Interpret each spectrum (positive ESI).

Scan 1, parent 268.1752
84.961 13.6 | 87.045 69.9 C4H7O2+ | 89.061 100.0 C4H9O2+ | 94.042 11.3 | 95.884 11.4 | 100.077 13.0 | 101.061 13.4 C5H9O2+ | 103.040 78.6 C4H7O3+ | 103.077 90.2 C5H11O2+ | 121.088 17.2 C5H13O3+ | 133.087 56.2 | 136.063 27.7 | 147.103 14.6 C7H15O3+ | 175.089 21.9 | 186.224 27.4 | 193.099 29.3 | 195.124 12.5 C8H19O5+ loss of C3H7NO | 216.874 11.8 | 216.894 65.0 | 234.089 14.3 | 234.904 28.7 | 235.120 17.7 | 243.030 14.1 | 244.889 77.1 | 246.886 18.6 | 253.166 20.3 | 264.896 14.2 | 268.177 22.1 C11H26NO6+ precursor
Call: Ion C11H26NO6+, likely [M+NH4]+ of C11H22O6; structure open. Estimated probability 0.96. Observed at 55 s.

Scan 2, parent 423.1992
83.051 1.3 C5H7O+ | 87.045 2.4 C4H7O2+ | 89.061 1.0 C4H9O2+ | 103.076 2.8 C5H11O2+ | 111.044 2.6 C6H7O2+ | 123.093 0.9 | 127.077 0.9 C7H11O2+ | 129.056 1.1 C6H9O3+ | 129.091 1.9 C7H13O2+ | 149.071 0.7 | 155.070 8.4 | 156.076 1.0 | 173.083 1.5 C8H13O4+ | 208.105 1.3 | 217.110 1.4 | 251.082 0.6 | 273.067 0.8 | 423.199 100.0 C20H32NaO8+ precursor
Call: Ion C20H32NaO8+, likely [M+Na]+ of C20H32O8; structure open. This ion alone may not settle the call. Estimated probability 0.91. Observed at 312 s.

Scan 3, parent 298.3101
81.071 5.0 C6H9+ | 83.086 5.1 C6H11+ | 85.102 7.5 C6H13+ | 88.076 8.9 C4H10NO+ | 89.060 8.5 | 95.086 4.8 C7H11+ | 97.102 5.5 C7H13+ | 102.092 23.6 C5H12NO+ | 102.128 9.9 C6H16N+ | 103.076 9.8 | 104.080 3.7 | 109.101 3.9 | 116.107 15.2 C6H14NO+ | 123.093 3.7 | 130.124 3.6 | 133.086 4.2 | 186.221 100.0 C12H28N+ | 187.225 14.8
Call: Ion C19H40NO+, likely [M+H]+ of C19H39NO; structure open. Estimated probability 0.91. Observed at 520 s.

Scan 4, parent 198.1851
81.071 2.7 C6H9+ | 83.087 4.1 C6H11+ | 88.970 1.2 | 89.061 1.5 | 98.097 17.6 C6H12N+ | 99.101 1.4 | 100.076 2.9 C5H10NO+ loss of C7H14 | 107.952 0.8 | 111.044 12.8 | 114.973 0.9 | 116.109 11.0 C6H14NO+ loss of C6H10 | 116.144 2.1 C7H18N+ loss of C5H6O | 125.003 1.7 | 125.963 1.5 | 128.951 9.2 | 135.947 3.5 | 146.961 7.0 | 153.958 2.5 | 155.070 3.0 | 158.005 1.3 | 158.961 2.2 | 174.985 1.6 | 176.984 1.1 | 177.063 1.5 | 180.175 6.0 C12H22N+ loss of H2O | 181.180 1.1 | 194.943 4.8 | 198.185 100.0 C12H24NO+ precursor
Call: Ion C12H24NO+, likely [M+H]+ of C12H23NO; structure open. Estimated probability 0.91. Observed at 117 s.
Candidates for C12H23NO [M+H]+, with the chance of each: 2-(cyclohexylamino)cyclohexan-1-ol, OC1CCCCC1NC1CCCCC1, p=0.24; other, p=0.76

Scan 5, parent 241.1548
83.087 2.8 | 84.082 3.3 | 100.076 56.5 C5H10NO+ | 110.061 3.7 | 111.070 2.1 | 112.076 52.3 C6H10NO+ | 114.092 100.0 C6H12NO+ | 115.096 8.9 | 128.072 3.1 | 151.966 2.2 | 154.088 4.8 C8H12NO2+ loss of C4H9NO | 156.104 18.5 C8H14NO2+ loss of C4H7NO | 158.120 13.2 C8H16NO2+ loss of C4H5NO | 200.237 23.6 | 223.146 3.1 | 241.155 68.6 C12H21N2O3+ precursor
Call: Ion C12H21N2O3+, likely [M+H]+ of C12H20N2O3; structure open. Estimated probability 0.86. Observed at 5 s.

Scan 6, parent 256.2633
81.070 0.6 C6H9+ | 83.086 1.0 C6H11+ | 85.102 0.7 C6H13+ | 88.076 10.7 C4H10NO+ | 89.079 0.5 | 95.086 0.7 C7H11+ | 97.102 0.6 C7H13+ | 100.076 0.9 C5H10NO+ | 102.092 6.4 C5H12NO+ | 116.107 2.2 C6H14NO+ | 130.123 0.8 C7H16NO+ | 144.140 0.5 C8H18NO+ | 144.175 7.2 | 145.178 0.8 | 256.267 100.0 C16H34NO+ precursor
Call: Tentative: Palmitamide (C16H33NO, [M+H]+), CCCCCCCCCCCCCCCC(N)=O, or a close isomer. Shorthand FA 16:0 amide. Chain, branch and double-bond positions are not determined. Observed at 455 s.

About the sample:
Source: Homo sapiens
Mass spectrometer: Q Exactive
Preparation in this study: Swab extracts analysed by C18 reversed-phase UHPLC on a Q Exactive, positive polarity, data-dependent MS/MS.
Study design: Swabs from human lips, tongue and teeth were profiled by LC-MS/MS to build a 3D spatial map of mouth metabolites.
Material: mouth swab
Method: C18 RP-UHPLC, Q Exactive, positive mode
Dataset: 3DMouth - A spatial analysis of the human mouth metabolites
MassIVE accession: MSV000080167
